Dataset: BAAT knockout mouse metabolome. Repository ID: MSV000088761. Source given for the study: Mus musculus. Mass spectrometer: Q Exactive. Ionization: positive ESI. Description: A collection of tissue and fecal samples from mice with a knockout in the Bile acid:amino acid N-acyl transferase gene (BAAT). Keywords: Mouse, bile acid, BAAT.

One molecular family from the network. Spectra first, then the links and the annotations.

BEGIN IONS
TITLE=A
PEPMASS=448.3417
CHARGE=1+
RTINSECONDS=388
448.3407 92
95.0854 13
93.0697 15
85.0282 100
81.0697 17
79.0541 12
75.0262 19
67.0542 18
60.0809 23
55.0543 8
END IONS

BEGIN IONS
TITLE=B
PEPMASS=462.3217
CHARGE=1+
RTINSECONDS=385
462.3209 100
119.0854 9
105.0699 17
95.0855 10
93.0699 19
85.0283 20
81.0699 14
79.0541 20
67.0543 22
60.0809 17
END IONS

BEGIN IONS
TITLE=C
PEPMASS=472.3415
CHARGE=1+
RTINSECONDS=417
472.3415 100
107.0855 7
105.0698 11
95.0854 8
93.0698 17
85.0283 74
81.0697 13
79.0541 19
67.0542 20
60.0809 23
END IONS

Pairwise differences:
C vs A: delta m/z 23.9998, +C2
B vs A: delta m/z 13.9800, +O -H2

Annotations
A: C27H45NO4, seen as [M+H]+: CAR 20:4. Compound class: acylcarnitine.
C: Fragments: 85.0283 C4H5O2+, 60.0809 C3H10N+. Composition C29H46NO4+; not identified further. Likely class: Fatty Acyls.
B: analog of A with +O -H2: C27H43NO5 as [M+H]+ (level 3). Reads as CH2 oxidized to a carbonyl.
